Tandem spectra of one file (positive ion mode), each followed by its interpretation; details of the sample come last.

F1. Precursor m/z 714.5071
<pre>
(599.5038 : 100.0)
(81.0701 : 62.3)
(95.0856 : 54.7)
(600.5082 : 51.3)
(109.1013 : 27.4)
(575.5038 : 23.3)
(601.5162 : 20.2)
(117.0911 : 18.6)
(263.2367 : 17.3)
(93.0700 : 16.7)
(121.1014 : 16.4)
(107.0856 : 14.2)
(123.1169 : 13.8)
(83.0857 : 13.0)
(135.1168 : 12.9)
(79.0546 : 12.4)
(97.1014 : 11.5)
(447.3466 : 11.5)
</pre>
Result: Composition C39H73NO8P+; not identified further. This ion alone may not settle the call. RT = 6.1 min.
Peaks: m/z 79.0546 C6H7+ | m/z 81.0701 C6H9+ | m/z 83.0857 C6H11+ | m/z 93.0700 C7H9+ | m/z 95.0856 C7H11+ | m/z 97.1014 C7H13+ | m/z 107.0856 C8H11+ | m/z 109.1013 C8H13+ | m/z 117.0911 C6H13O2+ | m/z 121.1014 C9H13+ | m/z 123.1169 C9H15+ | m/z 135.1168 C10H15+ | m/z 263.2367 C18H31O+ | m/z 447.3466 C28H47O4+ | m/z 575.5038 C37H67O4+

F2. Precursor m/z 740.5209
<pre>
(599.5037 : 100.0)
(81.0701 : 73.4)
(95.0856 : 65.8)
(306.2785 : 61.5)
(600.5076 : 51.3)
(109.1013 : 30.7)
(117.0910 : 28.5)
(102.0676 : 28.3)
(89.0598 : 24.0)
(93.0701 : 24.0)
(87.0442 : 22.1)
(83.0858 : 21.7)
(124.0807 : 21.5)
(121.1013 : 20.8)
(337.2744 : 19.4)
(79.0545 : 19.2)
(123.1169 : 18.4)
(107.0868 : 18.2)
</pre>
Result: Composition C41H75NO8P+; not identified further. Likely class: Glycerophospholipids. RT = 6.1 min.
Peaks: m/z 79.0545 C6H7+ | m/z 81.0701 C6H9+ | m/z 83.0858 C6H11+ | m/z 87.0442 C4H7O2+ | m/z 93.0701 C7H9+ | m/z 95.0856 C7H11+ | m/z 109.1013 C8H13+ | m/z 117.0910 C6H13O2+ | m/z 121.1013 C9H13+ | m/z 123.1169 C9H15+ | m/z 306.2785 C20H36NO+ | m/z 337.2744 C21H37O3+ | m/z 599.5037 C39H67O4+

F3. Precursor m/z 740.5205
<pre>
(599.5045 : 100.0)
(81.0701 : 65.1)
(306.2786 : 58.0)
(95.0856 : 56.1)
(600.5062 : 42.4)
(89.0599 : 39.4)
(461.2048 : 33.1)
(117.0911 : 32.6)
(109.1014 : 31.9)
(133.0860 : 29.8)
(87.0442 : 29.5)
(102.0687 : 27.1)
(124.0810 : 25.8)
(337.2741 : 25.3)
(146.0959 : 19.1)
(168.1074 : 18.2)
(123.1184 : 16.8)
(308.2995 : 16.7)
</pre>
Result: Fragments are those of a phosphatidylethanolamine. Mass fits PE 36:4, C41H74NO8P, as [M+H]+. RT = 6.3 min.
Peaks: m/z 81.0701 C6H9+ | m/z 87.0442 C4H7O2+ | m/z 95.0856 C7H11+ | m/z 109.1014 C8H13+ | m/z 117.0911 C6H13O2+ | m/z 146.0959 C10H12N+ | m/z 306.2786 C20H36NO+ | m/z 337.2741 C21H37O3+ | m/z 599.5045 C39H67O4+

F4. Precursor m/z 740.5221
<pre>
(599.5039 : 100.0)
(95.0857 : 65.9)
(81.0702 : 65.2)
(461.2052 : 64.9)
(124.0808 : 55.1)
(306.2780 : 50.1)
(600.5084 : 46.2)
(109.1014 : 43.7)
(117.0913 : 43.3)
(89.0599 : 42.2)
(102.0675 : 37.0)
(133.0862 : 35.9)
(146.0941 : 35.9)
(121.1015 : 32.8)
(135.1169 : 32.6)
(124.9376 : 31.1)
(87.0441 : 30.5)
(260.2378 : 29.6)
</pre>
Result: PE 36:4, C41H74NO8P, [M+H]+; phosphatidylethanolamine by its class-specific fragments. RT = 6.4 min.
Peaks: m/z 81.0702 C6H9+ | m/z 87.0441 C4H7O2+ | m/z 95.0857 C7H11+ | m/z 109.1014 C8H13+ | m/z 117.0913 C6H13O2+ | m/z 121.1015 C9H13+ | m/z 135.1169 C10H15+ | m/z 260.2378 C18H30N+ | m/z 306.2780 C20H36NO+ | m/z 599.5039 C39H67O4+

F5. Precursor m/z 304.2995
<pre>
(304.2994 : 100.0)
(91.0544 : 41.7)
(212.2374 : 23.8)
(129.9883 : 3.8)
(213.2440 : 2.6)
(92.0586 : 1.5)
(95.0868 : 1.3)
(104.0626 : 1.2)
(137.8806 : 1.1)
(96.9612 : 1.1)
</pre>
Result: Benzododecinium, CCCCCCCCCCCC[N+](C)(C)Cc1ccccc1 or a close isomer (C21H38N, [M]+). RT = 6.6 min.
Peaks: m/z 91.0544 C7H7+ | m/z 212.2374 C14H30N+ (loss of C7H8) | m/z 304.2994 C21H38N+ precursor
Chance of each structure for C21H38N [M]+: Benzododecinium, CCCCCCCCCCCC[N+](C)(C)Cc1ccccc1 48% | none of these 52%

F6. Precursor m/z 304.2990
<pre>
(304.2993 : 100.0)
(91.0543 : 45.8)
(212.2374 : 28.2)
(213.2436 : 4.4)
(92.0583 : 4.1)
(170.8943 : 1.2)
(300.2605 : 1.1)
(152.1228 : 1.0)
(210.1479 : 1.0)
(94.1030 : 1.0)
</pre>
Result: Benzododecinium, CCCCCCCCCCCC[N+](C)(C)Cc1ccccc1 or a close isomer (C21H38N, [M]+). RT = 6.8 min.
Peaks: m/z 91.0543 C7H7+ | m/z 212.2374 C14H30N+ (loss of C7H8) | m/z 304.2993 C21H38N+ precursor
Chance of each structure for C21H38N [M]+: Benzododecinium, CCCCCCCCCCCC[N+](C)(C)Cc1ccccc1 94% | none of these 6%

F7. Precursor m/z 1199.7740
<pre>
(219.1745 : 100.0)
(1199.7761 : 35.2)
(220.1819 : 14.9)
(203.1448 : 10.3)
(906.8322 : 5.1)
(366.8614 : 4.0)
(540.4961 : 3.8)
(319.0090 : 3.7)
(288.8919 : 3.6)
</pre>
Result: Best structure, with high confidence: Antioxidant 1010, CC(C)(C)c1cc(CCC(=O)OCC(COC(=O)CCc2cc(C(C)(C)C)c(O)c(C(C)(C)C)c2)(COC(=O)CCc2cc(C(C)(C)C)c(O)c(C(C)(C)C)c2)COC(=O)CCc2cc(C(C)(C)C)c(O)c(C(C)(C)C)c2)cc(C(C)(C)C)c1O (C73H108O12, [M+Na]+). RT = 6.9 min.
Peaks: m/z 219.1745 C15H23O+ | m/z 220.1819 C15H24O+• | m/z 1199.7761 C73H108NaO12+ precursor
Chance of each structure for C73H108O12 [M+Na]+: Antioxidant 1010, CC(C)(C)c1cc(CCC(=O)OCC(COC(=O)CCc2cc(C(C)(C)C)c(O)c(C(C)(C)C)c2)(COC(=O)CCc2cc(C(C)(C)C)c(O)c(C(C)(C)C)c2)COC(=O)CCc2cc(C(C)(C)C)c(O)c(C(C)(C)C)c2)cc(C(C)(C)C)c1O 95% | none of these 5%

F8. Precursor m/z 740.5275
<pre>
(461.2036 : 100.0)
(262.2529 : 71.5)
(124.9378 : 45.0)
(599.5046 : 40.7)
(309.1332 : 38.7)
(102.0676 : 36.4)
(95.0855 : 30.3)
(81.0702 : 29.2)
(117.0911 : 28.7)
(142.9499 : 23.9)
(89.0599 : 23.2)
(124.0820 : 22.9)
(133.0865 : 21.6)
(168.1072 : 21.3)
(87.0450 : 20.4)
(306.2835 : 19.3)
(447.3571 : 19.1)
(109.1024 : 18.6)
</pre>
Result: Fragments are those of a phosphatidylethanolamine. Mass fits PE 36:4, C41H74NO8P, as [M+H]+. RT = 7.0 min.
Peaks: m/z 81.0702 C6H9+ | m/z 87.0450 C4H7O2+ | m/z 95.0855 C7H11+ | m/z 117.0911 C6H13O2+ | m/z 262.2529 C18H32N+ | m/z 599.5046 C39H67O4+

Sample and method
Source: Zea mays with Bacillus subtilis
Mass spectrometer: Q-Exactive
Study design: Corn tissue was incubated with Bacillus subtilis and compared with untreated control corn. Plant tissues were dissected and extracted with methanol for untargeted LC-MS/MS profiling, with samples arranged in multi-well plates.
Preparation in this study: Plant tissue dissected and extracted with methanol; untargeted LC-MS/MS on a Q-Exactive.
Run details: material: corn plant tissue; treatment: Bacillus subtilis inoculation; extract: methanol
Dataset: Corn-Bacillus Interaction V
MassIVE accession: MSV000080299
